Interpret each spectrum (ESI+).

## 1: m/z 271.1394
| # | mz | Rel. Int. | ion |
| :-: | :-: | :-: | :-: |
| 1 | 70.065 | 603 | C4H8N+ |
| 2 | 71.049 | 54 | C4H7O+ |
| 3 | 114.066 | 156 | C4H8N3O+ |
| 4 | 116.070 | 158 | C5H10NO2+ |
| 5 | 138.102 | 80 | C7H12N3+ |
| 6 | 139.050 | 64 | C6H7N2O2+ |
| 7 | 166.097 | 543 | C8H12N3O+ |
| 8 | 229.129 | 223 | C9H17N4O3+ (C2H2O lost) |
| 9 | 253.129 | 77 | C11H17N4O3+ (H2O lost) |
| 10 | 271.139 | 999 | C11H19N4O4+ precursor |
What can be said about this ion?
Likely formula C11H18N4O4 ([M+H]+, ion C11H19N4O4+). Likely class: Carboxylic acids and derivatives. Retention time: 1.1 min.
Possible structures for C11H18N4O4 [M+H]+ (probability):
16% CC(=O)NC(CCCN=C1NC(=O)C(C)N1)C(=O)O (in silico)
84% other

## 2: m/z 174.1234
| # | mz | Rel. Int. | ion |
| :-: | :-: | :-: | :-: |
| 1 | 57.045 | 54 | C2H5N2+ |
| 2 | 71.060 | 230 | C3H7N2+ |
| 3 | 86.060 | 125 | C4H8NO+ (C3H8N2O lost) |
| 4 | 87.044 | 283 | C4H7O2+ (C3H9N3 lost) |
| 5 | 88.087 | 36 | C3H10N3+ (C4H6O2 lost) |
| 6 | 104.070 | 77 | C4H10NO2+ (C3H6N2 lost) |
| 7 | 114.055 | 132 | C5H8NO2+ (C2H8N2 lost) |
| 8 | 128.070 | 45 | C6H10NO2+ (CH6N2 lost) |
| 9 | 128.107 | 35 |  |
| 10 | 174.124 | 999 | C7H16N3O2+ precursor |
Which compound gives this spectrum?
Likely formula C7H15N3O2 ([M+H]+, ion C7H16N3O2+). Likely class: Carboxylic acids and derivatives. Retention time: 1.1 min.
Possible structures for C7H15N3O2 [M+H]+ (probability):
23% CN=C(NC)NCCCC(=O)O (in silico)
77% other

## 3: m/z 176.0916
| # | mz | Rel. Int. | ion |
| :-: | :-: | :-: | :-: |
| 1 | 55.054 | 600 | C4H7+ |
| 2 | 70.065 | 279 | C4H8N+ |
| 3 | 76.039 | 999 | C2H6NO2+ |
| 4 | 83.049 | 174 | C5H7O+ (C2H7NO3 lost) |
| 5 | 88.021 | 712 |  |
| 6 | 101.060 | 267 | C5H9O2+ (C2H5NO2 lost) |
| 7 | 112.076 | 173 | C6H10NO+ (CH2O2 + H2O lost) |
| 8 | 116.070 | 206 | C5H10NO2+ (C2H4O2 lost) |
| 9 | 134.027 | 560 |  |
| 10 | 158.081 | 294 | C7H12NO3+ (H2O lost) |
Identity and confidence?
Likely formula C7H13NO4 ([M+H]+, ion C7H14NO4+). Likely class: Carboxylic acids and derivatives. Retention time: 1.2 min.

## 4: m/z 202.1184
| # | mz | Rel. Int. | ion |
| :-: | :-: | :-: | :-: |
| 1 | 70.065 | 999 | C4H8N+ |
| 2 | 71.049 | 272 | C4H7O+ |
| 3 | 71.060 | 744 | C3H7N2+ |
| 4 | 88.076 | 137 | C4H10NO+ |
| 5 | 114.055 | 188 | C5H8NO2+ (C3H8N2O lost) |
| 6 | 114.066 | 125 | C4H8N3O+ (C4H8O2 lost) |
| 7 | 128.070 | 210 | C6H10NO2+ (C2H6N2O lost) |
| 8 | 156.065 | 142 | C7H10NO3+ (CH6N2 lost) |
| 9 | 158.129 | 107 | C7H16N3O+ (CO2 lost) |
| 10 | 202.120 | 688 | C8H16N3O3+ precursor |
What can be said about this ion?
Likely formula C8H15N3O3 ([M+H]+, ion C8H16N3O3+). Likely class: Carboxylic acids and derivatives. Retention time: 1.2 min.
Possible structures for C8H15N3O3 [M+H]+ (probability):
44% 2-Oxo-5-(3,3-dimethylguanidine-1-yl)pentanoic acid, CN(C)C(N)=NCCCC(=O)C(=O)O
18% 5-(3,3'-dimethylguanidino)-2-oxopentanoate, CN=C(NC)NCCCC(=O)C(=O)O
38% other

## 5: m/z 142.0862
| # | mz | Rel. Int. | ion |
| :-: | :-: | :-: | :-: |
| 1 | 56.942 | 187 |  |
| 2 | 70.065 | 117 | C4H8N+ (C3H4O2 lost) |
| 3 | 72.937 | 186 |  |
| 4 | 82.065 | 110 | C5H8N+ (C2H4O2 lost) |
| 5 | 86.060 | 135 | C4H8NO+ (C3H4O lost) |
| 6 | 96.081 | 133 | C6H10N+ (CH2O2 lost) |
| 7 | 98.060 | 516 | C5H8NO+ (C2H4O lost) |
| 8 | 113.963 | 233 |  |
| 9 | 131.974 | 169 |  |
| 10 | 142.086 | 999 | C7H12NO2+ precursor |
What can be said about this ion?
Ion formula C7H12NO2+; adduct and structure open. Retention time: 1.2 min.

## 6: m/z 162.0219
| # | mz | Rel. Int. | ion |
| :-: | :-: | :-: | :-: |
| 1 | 68.049 | 310 | C4H6N+ (CH2O3S lost) |
| 2 | 74.006 | 192 | C2H4NS+ (C3H4O3 lost) |
| 3 | 74.024 | 292 | C2H4NO2+ (C3H4OS lost) |
| 4 | 84.044 | 277 | C4H6NO+ (CH2O2S lost) |
| 5 | 115.131 | 151 |  |
| 6 | 116.016 | 999 | C4H6NOS+ (CH2O2 lost) |
| 7 | 120.011 | 192 | C3H6NO2S+ (C2H2O lost) |
| 8 | 120.995 | 468 | C3H5O3S+ (C2H3N lost) |
| 9 | 134.060 | 141 |  |
| 10 | 162.022 | 667 | C5H8NO3S+ precursor |
Which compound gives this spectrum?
Ion formula C5H8NO3S+; adduct and structure open. Likely class: Carboxylic acids and derivatives. Retention time: 1.3 min.

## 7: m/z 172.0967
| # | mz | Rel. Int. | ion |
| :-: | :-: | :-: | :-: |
| 1 | 60.045 | 930 | C2H6NO+ |
| 2 | 69.070 | 386 | C5H9+ |
| 3 | 74.024 | 999 | C2H4NO2+ (C6H10O lost) |
| 4 | 76.039 | 205 | C2H6NO2+ (C6H8O lost) |
| 5 | 84.081 | 656 | C5H10N+ (C3H4O3 lost) |
| 6 | 113.060 | 417 | C6H9O2+ (C2H5NO lost) |
| 7 | 126.091 | 390 | C7H12NO+ (CH2O2 lost) |
| 8 | 130.086 | 693 | C6H12NO2+ (C2H2O lost) |
| 9 | 148.977 | 337 |  |
| 10 | 172.096 | 710 | C8H14NO3+ precursor |
Which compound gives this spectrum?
Ion formula C8H14NO3+; adduct and structure open. Retention time: 1.4 min.

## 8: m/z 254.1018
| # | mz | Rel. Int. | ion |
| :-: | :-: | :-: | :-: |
| 1 | 67.054 | 87 | C5H7+ |
| 2 | 126.055 | 233 | C6H8NO2+ |
| 3 | 164.070 | 578 | C9H10NO2+ (C3H6O3 lost) |
| 4 | 164.107 | 61 | C10H14NO+ (C2H2O4 lost) |
| 5 | 175.076 | 62 | C11H11O2+ (CH5NO3 lost) |
| 6 | 192.101 | 804 | C11H14NO2+ (CH2O3 lost) |
| 7 | 208.098 | 57 |  |
| 8 | 210.112 | 104 | C11H16NO3+ (CO2 lost) |
| 9 | 236.091 | 71 | C12H14NO4+ (H2O lost) |
| 10 | 254.101 | 999 | C12H16NO5+ precursor |
Best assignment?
Best formula C12H15NO5 as [M+H]+; not identified further. Retention time: 1.7 min.

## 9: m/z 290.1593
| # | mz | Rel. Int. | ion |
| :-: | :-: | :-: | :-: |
| 1 | 60.081 | 190 | C3H10N+ |
| 2 | 83.049 | 90 | C5H7O+ |
| 3 | 85.028 | 999 | C4H5O2+ |
| 4 | 86.096 | 109 | C5H12N+ |
| 5 | 101.060 | 119 | C5H9O2+ |
| 6 | 111.044 | 358 | C6H7O2+ |
| 7 | 129.054 | 155 | C6H9O3+ |
| 8 | 181.097 | 107 |  |
| 9 | 213.075 | 145 | C10H13O5+ (C3H11NO lost) |
| 10 | 290.159 | 837 | C13H24NO6+ precursor |
What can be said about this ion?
CAR 6:1;O2, C13H23NO6, [M+H]+; acylcarnitine by its class-specific fragments. The places of the oxygens and of any double bond are not determined. Retention time: 1.7 min.

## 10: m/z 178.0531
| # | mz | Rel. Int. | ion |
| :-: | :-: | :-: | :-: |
| 1 | 61.011 | 79 | C2H5S+ |
| 2 | 75.026 | 999 | C3H7S+ |
| 3 | 76.039 | 191 | C2H6NO2+ |
| 4 | 103.021 | 122 | C4H7OS+ (C2H5NO2 lost) |
Which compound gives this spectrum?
Likely formula C6H11NO3S ([M+H]+, ion C6H12NO3S+). Likely class: Carboxylic acids and derivatives. Retention time: 1.8 min.
Possible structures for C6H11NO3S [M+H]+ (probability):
20% 2-(3-methylsulfanylpropanoylamino)acetic acid, CSCCC(=O)NCC(=O)O (in silico)
80% other

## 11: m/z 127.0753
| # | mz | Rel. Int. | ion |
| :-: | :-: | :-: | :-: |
| 1 | 53.039 | 65 | C4H5+ (C3H6O2 lost) |
| 2 | 67.054 | 217 | C5H7+ (C2H4O2 lost) |
| 3 | 79.054 | 242 | C6H7+ (CH4O2 lost) |
| 4 | 81.070 | 999 | C6H9+ (CH2O2 lost) |
| 5 | 84.045 | 96 |  |
| 6 | 85.065 | 908 | C5H9O+ (C2H2O lost) |
| 7 | 109.028 | 78 |  |
| 8 | 109.065 | 120 | C7H9O+ (H2O lost) |
| 9 | 110.024 | 214 |  |
| 10 | 127.075 | 153 | C7H11O2+ precursor |
Annotation?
Ion formula C7H11O2+; adduct and structure open. Retention time: 2.1 min.

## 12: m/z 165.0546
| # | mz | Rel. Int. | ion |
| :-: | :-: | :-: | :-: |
| 1 | 81.070 | 99 | C6H9+ (C3O3 lost) |
| 2 | 83.049 | 155 | C5H7O+ (C4H2O2 lost) |
| 3 | 91.066 | 79 |  |
| 4 | 95.049 | 84 | C6H7O+ (C3H2O2 lost) |
| 5 | 109.065 | 130 | C7H9O+ (C2O2 lost) |
| 6 | 119.085 | 79 |  |
| 7 | 123.044 | 481 | C7H7O2+ (C2H2O lost) |
| 8 | 123.055 | 86 |  |
| 9 | 137.060 | 999 | C8H9O2+ (CO lost) |
| 10 | 165.054 | 633 | C9H9O3+ precursor |
Best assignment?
Ion formula C9H9O3+; adduct and structure open. Retention time: 2.1 min.

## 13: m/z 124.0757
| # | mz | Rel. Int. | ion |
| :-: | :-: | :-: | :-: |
| 1 | 68.049 | 31 | C4H6N+ (C3H4O lost) |
| 2 | 79.054 | 126 | C6H7+ (CH3NO lost) |
| 3 | 80.049 | 71 | C5H6N+ (C2H4O lost) |
| 4 | 96.044 | 251 | C5H6NO+ (C2H4 lost) |
| 5 | 96.081 | 55 | C6H10N+ (CO lost) |
| 6 | 106.065 | 314 | C7H8N+ (H2O lost) |
| 7 | 107.049 | 128 | C7H7O+ (NH3 lost) |
| 8 | 109.052 | 23 |  |
| 9 | 112.039 | 78 |  |
| 10 | 124.076 | 999 | C7H10NO+ precursor |
Annotation?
Ion formula C7H10NO+; adduct and structure open. Retention time: 2.3 min.

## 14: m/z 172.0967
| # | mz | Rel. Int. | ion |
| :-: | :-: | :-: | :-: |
| 1 | 69.070 | 999 | C5H9+ |
| 2 | 76.039 | 642 | C2H6NO2+ (C6H8O lost) |
| 3 | 89.940 | 125 |  |
| 4 | 97.065 | 76 | C6H9O+ (C2H5NO2 lost) |
| 5 | 107.950 | 92 |  |
| 6 | 125.961 | 111 |  |
| 7 | 126.091 | 147 | C7H12NO+ (CH2O2 lost) |
| 8 | 130.966 | 71 |  |
| 9 | 148.977 | 357 |  |
| 10 | 172.097 | 410 | C8H14NO3+ precursor |
What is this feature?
Ion formula C8H14NO3+; adduct and structure open. Likely class: Carboxylic acids and derivatives. Retention time: 2.4 min.

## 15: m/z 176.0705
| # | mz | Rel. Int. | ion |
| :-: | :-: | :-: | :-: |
| 1 | 55.934 | 81 |  |
| 2 | 76.039 | 58 | C2H6NO2+ |
| 3 | 101.005 | 86 |  |
| 4 | 103.054 | 56 | C8H7+ (C2H3NO2 lost) |
| 5 | 114.972 | 39 |  |
| 6 | 128.950 | 50 |  |
| 7 | 130.065 | 392 | C9H8N+ (CH2O2 lost) |
| 8 | 146.961 | 49 |  |
| 9 | 158.060 | 599 | C10H8NO+ (H2O lost) |
| 10 | 176.070 | 999 | C10H10NO2+ precursor |
What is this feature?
Likely formula C10H9NO2 ([M+H]+, ion C10H10NO2+). Likely class: Quinolines and derivatives. Retention time: 2.6 min.
Possible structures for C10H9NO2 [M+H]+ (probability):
19% 7-hydroxy-4-methyl-1H-quinolin-2-one, Cc1cc(=O)[nH]c2cc(O)ccc12
6% 3-methyl-quinolin-2,8-diol, Cc1cc2cccc(O)c2nc1O
75% other

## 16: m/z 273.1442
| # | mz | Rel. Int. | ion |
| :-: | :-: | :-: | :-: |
| 1 | 84.081 | 999 | C5H10N+ |
| 2 | 102.055 | 49 | C4H8NO2+ |
| 3 | 122.096 | 105 | C8H12N+ |
| 4 | 126.091 | 138 | C7H12NO+ |
| 5 | 167.118 | 387 | C9H15N2O+ |
| 6 | 185.128 | 563 | C9H17N2O2+ (C3H4O3 lost) |
| 7 | 227.139 | 441 | C11H19N2O3+ (CH2O2 lost) |
| 8 | 231.133 | 140 | C10H19N2O4+ (C2H2O lost) |
| 9 | 255.134 | 133 | C12H19N2O4+ (H2O lost) |
| 10 | 273.145 | 145 | C12H21N2O5+ precursor |
Annotation?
Ion formula C12H21N2O5+; adduct and structure open. Likely class: Carboxylic acids and derivatives. Retention time: 3.1 min.

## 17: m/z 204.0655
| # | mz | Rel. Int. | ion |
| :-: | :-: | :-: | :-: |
| 1 | 69.070 | 78 |  |
| 2 | 76.039 | 106 |  |
| 3 | 83.085 | 120 |  |
| 4 | 86.096 | 62 |  |
| 5 | 103.054 | 55 | C8H7+ |
| 6 | 130.065 | 140 | C9H8N+ (C2H2O3 lost) |
| 7 | 158.060 | 144 | C10H8NO+ (CH2O2 lost) |
| 8 | 176.070 | 999 | C10H10NO2+ (CO lost) |
| 9 | 186.113 | 77 |  |
| 10 | 204.065 | 524 | C11H10NO3+ precursor |
Annotation?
Likely formula C11H9NO3 ([M+H]+, ion C11H10NO3+). Likely class: Quinolines and derivatives. Retention time: 3.1 min.

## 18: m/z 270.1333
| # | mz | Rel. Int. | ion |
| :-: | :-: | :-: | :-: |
| 1 | 57.070 | 43 | C4H9+ |
| 2 | 67.054 | 117 | C5H7+ |
| 3 | 85.065 | 218 | C5H9O+ |
| 4 | 95.049 | 20 | C6H7O+ |
| 5 | 125.047 | 165 | C6H7NO2+• |
| 6 | 140.070 | 465 | C7H10NO2+ |
| 7 | 211.144 | 20 |  |
| 8 | 224.128 | 279 | C12H18NO3+ (CH2O2 lost) |
| 9 | 270.133 | 999 | C13H20NO5+ precursor |
Best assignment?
Likely formula C13H19NO5 ([M+H]+, ion C13H20NO5+). Retention time: 3.1 min.

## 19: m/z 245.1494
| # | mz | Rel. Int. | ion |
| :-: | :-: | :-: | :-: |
| 1 | 84.081 | 999 | C5H10N+ |
| 2 | 129.102 | 84 | C6H13N2O+ |
| 3 | 130.086 | 51 | C6H12NO2+ |
| 4 | 140.107 | 735 | C8H14NO+ |
| 5 | 197.092 | 45 | C9H13N2O3+ (C2H8O lost) |
| 6 | 203.138 | 45 | C9H19N2O3+ (C2H2O lost) |
| 7 | 227.139 | 102 | C11H19N2O3+ (H2O lost) |
| 8 | 245.149 | 67 | C11H21N2O4+ precursor |
Identity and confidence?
Likely formula C11H20N2O4 ([M+H]+, ion C11H21N2O4+). Likely class: Carboxylic acids and derivatives. Retention time: 3.2 min.
Possible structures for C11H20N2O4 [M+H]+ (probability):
22% 2-acetamido-6-(propanoylamino)hexanoic acid, CCC(=O)NCCCCC(NC(C)=O)C(=O)O (in silico)
78% other

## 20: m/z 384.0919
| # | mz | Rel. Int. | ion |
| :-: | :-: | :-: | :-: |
| 1 | 70.065 | 60 | C4H8N+ |
| 2 | 73.028 | 52 | C3H5O2+ |
| 3 | 84.081 | 126 | C5H10N+ |
| 4 | 85.028 | 121 | C4H5O2+ |
| 5 | 110.071 | 60 |  |
| 6 | 148.112 | 73 | C10H14N+ |
| 7 | 162.055 | 999 | C9H8NO2+ |
| 8 | 190.050 | 174 | C10H8NO3+ |
| 9 | 208.060 | 331 | C10H10NO4+ |
| 10 | 384.092 | 63 | C16H18NO10+ precursor |
Best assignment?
Ion formula C16H18NO10+; adduct and structure open. Likely class: Organooxygen compounds. Retention time: 3.3 min.

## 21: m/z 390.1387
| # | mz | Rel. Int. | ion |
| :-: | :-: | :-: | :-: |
| 1 | 70.065 | 54 |  |
| 2 | 84.044 | 63 |  |
| 3 | 84.081 | 65 |  |
| 4 | 86.096 | 96 |  |
| 5 | 123.044 | 273 | C7H7O2+ |
| 6 | 151.075 | 55 | C9H11O2+ |
| 7 | 161.060 | 86 | C10H9O2+ |
| 8 | 179.070 | 999 | C10H11O3+ |
| 9 | 197.081 | 454 | C10H13O4+ |
Which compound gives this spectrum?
Ion formula C16H24NO10+; adduct and structure open. Likely class: Organooxygen compounds. Retention time: 3.3 min.

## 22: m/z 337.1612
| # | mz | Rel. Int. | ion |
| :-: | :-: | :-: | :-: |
| 1 | 60.056 | 99 |  |
| 2 | 70.065 | 76 | C4H8N+ |
| 3 | 84.081 | 66 | C5H10N+ |
| 4 | 86.035 | 191 |  |
| 5 | 107.049 | 128 | C7H7O+ |
| 6 | 120.081 | 51 | C8H10N+ |
| 7 | 206.117 | 129 |  |
| 8 | 234.123 | 999 | C12H16N3O2+ |
| 9 | 252.133 | 54 | C12H18N3O3+ (C2H3N3O lost) |
What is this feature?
Ion formula probably C14H21N6O4+. Another ion of the same compound would help confirm this. Retention time: 3.4 min.

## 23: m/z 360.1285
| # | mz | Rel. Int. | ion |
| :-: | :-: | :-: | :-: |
| 1 | 84.081 | 68 |  |
| 2 | 85.028 | 190 | C4H5O2+ |
| 3 | 86.096 | 122 |  |
| 4 | 95.013 | 99 | C5H3O2+ |
| 5 | 121.065 | 999 | C8H9O+ |
| 6 | 141.018 | 318 | C6H5O4+ |
| 7 | 159.028 | 66 | C6H7O5+ |
| 8 | 167.070 | 283 | C9H11O3+ |
| 9 | 184.097 | 153 | C9H14NO3+ |
| 10 | 360.127 | 87 | C15H22NO9+ precursor |
What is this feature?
Ion formula C15H22NO9+; adduct and structure open. Likely class: Organooxygen compounds. Retention time: 3.6 min.

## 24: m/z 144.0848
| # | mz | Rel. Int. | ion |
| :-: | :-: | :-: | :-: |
| 1 | 55.054 | 14 | C4H7+ (C3H7NS lost) |
| 2 | 57.034 | 14 |  |
| 3 | 88.021 | 20 | C3H6NS+ (C4H8 lost) |
| 4 | 98.060 | 19 |  |
| 5 | 98.096 | 36 | C6H12N+ (CH2S lost) |
| 6 | 114.037 | 14 | C5H8NS+ (C2H6 lost) |
| 7 | 115.045 | 171 |  |
| 8 | 116.053 | 106 | C5H10NS+ (C2H4 lost) |
| 9 | 129.061 | 13 |  |
| 10 | 144.084 | 999 | C7H14NS+ precursor |
Best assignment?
Ion formula C7H14NS+; adduct and structure open. Retention time: 3.6 min.
Possible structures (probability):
26% 2-sec-Butyl-4,5-dihydrothiazole, CCC(C)C1=NCCS1 as [M+H]+
7% 3,3-diethyl-2H-1,3-thiazol-3-ium, CC[N+]1(CC)C=CSC1 as [M]+
7% 3-ethyl-4,5-dimethyl-2H-1,3-thiazole, CCN1CSC(C)=C1C as [M+H]+
5% CCC1=[N+](CC)CCS1 as [M]+ (in silico)
55% other

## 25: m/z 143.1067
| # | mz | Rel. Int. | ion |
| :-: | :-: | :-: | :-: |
| 1 | 55.054 | 732 | C4H7+ (C4H8O2 lost) |
| 2 | 57.034 | 999 | C3H5O+ (C5H10O lost) |
| 3 | 69.070 | 143 | C5H9+ (C3H6O2 lost) |
| 4 | 71.049 | 267 | C4H7O+ (C4H8O lost) |
| 5 | 73.065 | 97 | C4H9O+ (C4H6O lost) |
| 6 | 83.085 | 92 | C6H11+ (C2H4O2 lost) |
| 7 | 85.065 | 502 | C5H9O+ (C3H6O lost) |
| 8 | 97.101 | 705 | C7H13+ (CH2O2 lost) |
| 9 | 125.096 | 192 | C8H13O+ (H2O lost) |
| 10 | 143.106 | 47 | C8H15O2+ precursor |
What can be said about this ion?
Ion formula C8H15O2+; adduct and structure open. Retention time: 3.6 min.

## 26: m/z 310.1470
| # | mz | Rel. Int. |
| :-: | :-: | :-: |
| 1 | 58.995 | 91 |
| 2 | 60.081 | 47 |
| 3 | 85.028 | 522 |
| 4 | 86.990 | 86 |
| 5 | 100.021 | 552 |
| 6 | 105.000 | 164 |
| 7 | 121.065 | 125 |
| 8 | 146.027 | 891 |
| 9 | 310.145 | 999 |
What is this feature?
Not annotated. Retention time: 3.6 min.

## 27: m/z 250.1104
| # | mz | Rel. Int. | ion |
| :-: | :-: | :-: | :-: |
| 1 | 58.995 | 43 | C2H3S+ |
| 2 | 69.070 | 214 | C5H9+ |
| 3 | 76.021 | 237 | C2H6NS+ |
| 4 | 105.000 | 84 | C3H5O2S+ |
| 5 | 118.032 | 89 | C4H8NOS+ |
| 6 | 122.027 | 999 | C3H8NO2S+ |
| 7 | 146.027 | 60 | C5H8NO2S+ |
| 8 | 164.037 | 681 | C5H10NO3S+ (C5H10O lost) |
Which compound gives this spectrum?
Likely formula C10H19NO4S ([M+H]+, ion C10H20NO4S+). Likely class: Carboxylic acids and derivatives. Retention time: 3.6 min.
Possible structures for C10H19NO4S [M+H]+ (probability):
17% N-acetylfelinine*, CC(=O)NC(CSC(C)(C)CCO)C(=O)O
4% CC(=O)NC(CSCCC(C)(C)O)C(=O)O
79% other

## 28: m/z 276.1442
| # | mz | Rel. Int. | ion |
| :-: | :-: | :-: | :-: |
| 1 | 67.054 | 347 | C5H7+ |
| 2 | 76.039 | 400 | C2H6NO2+ |
| 3 | 95.085 | 976 | C7H11+ |
| 4 | 109.101 | 605 | C8H13+ |
| 5 | 137.096 | 669 | C9H13O+ |
| 6 | 165.091 | 999 | C10H13O2+ |
| 7 | 212.128 | 667 | C11H18NO3+ (CH2O2 + H2O lost) |
| 8 | 216.159 | 530 |  |
| 9 | 240.123 | 517 | C12H18NO4+ (2 H2O lost) |
| 10 | 258.133 | 487 | C12H20NO5+ (H2O lost) |
Best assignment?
Likely formula C12H21NO6 ([M+H]+, ion C12H22NO6+). Likely class: Carboxylic acids and derivatives. Retention time: 3.7 min.

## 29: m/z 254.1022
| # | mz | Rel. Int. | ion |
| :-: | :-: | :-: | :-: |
| 1 | 76.039 | 139 | C2H6NO2+ |
| 2 | 80.049 | 53 | C5H6N+ |
| 3 | 94.065 | 80 | C6H8N+ |
| 4 | 120.081 | 50 | C8H10N+ |
| 5 | 137.060 | 999 | C8H9O2+ |
| 6 | 179.070 | 224 | C10H11O3+ (C2H5NO2 lost) |
| 7 | 180.102 | 61 | C10H14NO2+ (C2H2O3 lost) |
| 8 | 208.096 | 118 | C11H14NO3+ (CH2O2 lost) |
| 9 | 236.092 | 46 | C12H14NO4+ (H2O lost) |
| 10 | 254.101 | 63 | C12H16NO5+ precursor |
Best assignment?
Likely formula C12H15NO5 ([M+H]+, ion C12H16NO5+). Retention time: 3.7 min.
Possible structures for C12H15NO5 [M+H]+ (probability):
17% 2-[3-(4-hydroxy-3-methoxyphenyl)propanoylamino]acetic acid, COc1cc(CCC(=O)NCC(=O)O)ccc1O (in silico)
5% Dihydroferuloylglycine, COc1cc(CCC(=O)OC(=O)CN)ccc1O
78% other

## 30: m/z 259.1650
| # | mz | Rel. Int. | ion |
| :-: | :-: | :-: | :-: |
| 1 | 84.081 | 999 | C5H10N+ |
| 2 | 129.102 | 145 | C6H13N2O+ |
| 3 | 130.086 | 50 | C6H12NO2+ |
| 4 | 154.122 | 546 | C9H16NO+ |
| 5 | 189.123 | 73 | C8H17N2O3+ (C4H6O lost) |
| 6 | 217.153 | 45 | C10H21N2O3+ (C2H2O lost) |
| 7 | 241.154 | 72 | C12H21N2O3+ (H2O lost) |
| 8 | 259.167 | 73 | C12H23N2O4+ precursor |
What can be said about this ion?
Likely formula C12H22N2O4 ([M+H]+, ion C12H23N2O4+). Likely class: Carboxylic acids and derivatives. Retention time: 3.7 min.
Possible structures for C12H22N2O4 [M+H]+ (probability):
20% CCCC(=O)NCCCCC(NC(C)=O)C(=O)O (in silico)
4% CCCC(=O)NC(CCCCNC(C)=O)C(=O)O (in silico)
76% other

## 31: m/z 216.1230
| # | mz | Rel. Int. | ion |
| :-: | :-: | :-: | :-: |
| 1 | 67.054 | 113 | C5H7+ |
| 2 | 69.070 | 48 |  |
| 3 | 76.039 | 172 | C2H6NO2+ |
| 4 | 81.070 | 119 | C6H9+ |
| 5 | 95.085 | 999 | C7H11+ |
| 6 | 99.080 | 319 | C6H11O+ |
| 7 | 123.080 | 274 | C8H11O+ (C2H7NO3 lost) |
| 8 | 141.091 | 251 | C8H13O2+ (C2H5NO2 lost) |
| 9 | 198.112 | 71 | C10H16NO3+ (H2O lost) |
| 10 | 216.121 | 74 | C10H18NO4+ precursor |
What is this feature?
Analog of *N=CC(=O)O with * = one 8:1 acyl chain; mass difference +18.0106, +H2O. Ion formula C10H18NO4+. Probably water added: a hydrated form, or a less dehydrated ion of the same compound; the site is not known. The link is tentative. Retention time: 3.7 min.

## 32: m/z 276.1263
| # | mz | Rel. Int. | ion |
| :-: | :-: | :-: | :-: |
| 1 | 93.070 | 591 | C7H9+ |
| 2 | 107.049 | 294 | C7H7O+ |
| 3 | 117.070 | 293 | C9H9+ |
| 4 | 121.065 | 411 | C8H9O+ |
| 5 | 135.080 | 999 | C9H11O+ |
| 6 | 163.075 | 650 | C10H11O2+ |
| 7 | 181.086 | 544 | C10H13O3+ (C2H9NOS lost) |
| 8 | 199.097 | 378 | C10H15O4+ (C2H7NS lost) |
| 9 | 259.099 | 728 | C12H19O4S+ (NH3 lost) |
| 10 | 276.126 | 250 | C12H22NO4S+ precursor |
What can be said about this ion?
Ion formula C12H22NO4S+; adduct and structure open. Retention time: 3.8 min.

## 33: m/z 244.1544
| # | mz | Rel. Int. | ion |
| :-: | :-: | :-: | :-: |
| 1 | 81.070 | 269 | C6H9+ |
| 2 | 96.044 | 110 | C5H6NO+ |
| 3 | 103.054 | 112 | C8H7+ |
| 4 | 107.049 | 70 | C7H7O+ |
| 5 | 109.101 | 110 | C8H13+ |
| 6 | 123.117 | 999 | C9H15+ |
| 7 | 131.049 | 62 | C9H7O+ |
| 8 | 151.112 | 66 | C10H15O+ (C2H7NO3 lost) |
| 9 | 164.070 | 448 | C9H10NO2+ (C3H12O2 lost) |
| 10 | 169.122 | 133 | C10H17O2+ (C2H5NO2 lost) |
What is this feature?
Ion formula probably C12H22NO4+. Retention time: 3.8 min.

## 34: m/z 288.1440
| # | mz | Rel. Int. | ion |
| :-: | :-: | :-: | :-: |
| 1 | 93.070 | 498 | C7H9+ |
| 2 | 107.085 | 295 | C8H11+ |
| 3 | 121.101 | 315 | C9H13+ |
| 4 | 139.075 | 219 | C8H11O2+ |
| 5 | 149.096 | 994 | C10H13O+ |
| 6 | 156.081 | 216 | C11H10N+ |
| 7 | 177.091 | 999 | C11H13O2+ |
| 8 | 213.112 | 596 | C11H17O4+ (C2H5NO2 lost) |
| 9 | 229.097 | 266 |  |
| 10 | 270.133 | 356 | C13H20NO5+ (H2O lost) |
Identity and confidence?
Likely formula C13H21NO6 ([M+H]+, ion C13H22NO6+). Likely class: Carboxylic acids and derivatives. Retention time: 3.9 min.

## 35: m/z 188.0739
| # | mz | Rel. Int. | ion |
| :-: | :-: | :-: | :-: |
| 1 | 57.070 | 199 | C4H9+ |
| 2 | 58.995 | 526 | C2H3S+ |
| 3 | 84.081 | 888 | C5H10N+ |
| 4 | 86.006 | 212 | C3H4NS+ |
| 5 | 86.990 | 260 | C3H3OS+ |
| 6 | 100.021 | 63 | C4H6NS+ (C4H8O2 lost) |
| 7 | 105.000 | 188 | C3H5O2S+ (C5H9N lost) |
| 8 | 142.068 | 598 | C7H12NS+ (CH2O2 lost) |
| 9 | 146.060 | 56 |  |
| 10 | 188.074 | 999 | C8H14NO2S+ precursor |
Which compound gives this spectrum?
Likely formula C8H13NO2S ([M+H]+, ion C8H14NO2S+). Likely class: Carboxylic acids and derivatives. Retention time: 3.9 min.
Possible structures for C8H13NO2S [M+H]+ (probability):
34% 2-butan-2-yl-4,5-dihydro-1,3-thiazole-4-carboxylic acid, CCC(C)C1=NC(C(=O)O)CS1
11% CCCCC1=NC(C(=O)O)CS1 (in silico)
55% other

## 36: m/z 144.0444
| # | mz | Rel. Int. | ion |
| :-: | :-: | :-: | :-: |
| 1 | 84.080 | 60 |  |
| 2 | 84.960 | 81 |  |
| 3 | 88.021 | 73 |  |
| 4 | 89.038 | 342 | C7H5+ (C2HNO lost) |
| 5 | 98.060 | 215 |  |
| 6 | 98.096 | 169 |  |
| 7 | 114.037 | 74 |  |
| 8 | 115.045 | 680 |  |
| 9 | 116.049 | 999 | C8H6N+ (CO lost) |
| 10 | 144.045 | 512 | C9H6NO+ precursor |
Best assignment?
Ion formula C9H6NO+; adduct and structure open. Retention time: 3.9 min.

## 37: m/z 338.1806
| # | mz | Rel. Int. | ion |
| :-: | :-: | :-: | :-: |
| 1 | 57.034 | 204 | C3H5O+ |
| 2 | 109.101 | 175 | C8H13+ |
| 3 | 127.112 | 999 | C8H15O+ |
| 4 | 136.051 | 44 |  |
| 5 | 162.055 | 114 | C9H8NO2+ |
What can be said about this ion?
Likely formula C14H24O8 ([M+NH4]+, ion C14H28NO8+). Retention time: 4.0 min.
Possible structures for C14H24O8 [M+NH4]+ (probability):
4% CCC(=O)CCC(CC)OC1OC(C(=O)O)C(O)C(O)C1O (in silico)
3% CCC(=O)CCCC(C)OC1OC(C(=O)O)C(O)C(O)C1O (in silico)
3% CCC(=O)C(C)C(CC)OC1OC(C(=O)O)C(O)C(O)C1O (in silico)
90% other

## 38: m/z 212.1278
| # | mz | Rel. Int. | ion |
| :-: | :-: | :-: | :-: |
| 1 | 67.054 | 382 | C5H7+ |
| 2 | 81.070 | 106 | C6H9+ |
| 3 | 109.101 | 999 | C8H13+ |
| 4 | 156.066 | 76 | C7H10NO3+ (C4H8 lost) |
| 5 | 166.122 | 65 | C10H16NO+ (CH2O2 lost) |
What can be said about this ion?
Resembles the [M+H]+ spectrum of FA 9:2 (m/z 155.1067); the precursor differs by +C2H3NO. Likely C11H17NO3, observed as [M+H]+. Treat the relationship as a lead only. Retention time: 4.0 min.

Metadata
Species: Mus musculus
MS platform: Q Exactive
This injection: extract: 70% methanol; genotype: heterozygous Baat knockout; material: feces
Title: BAAT knockout mouse metabolome
Repository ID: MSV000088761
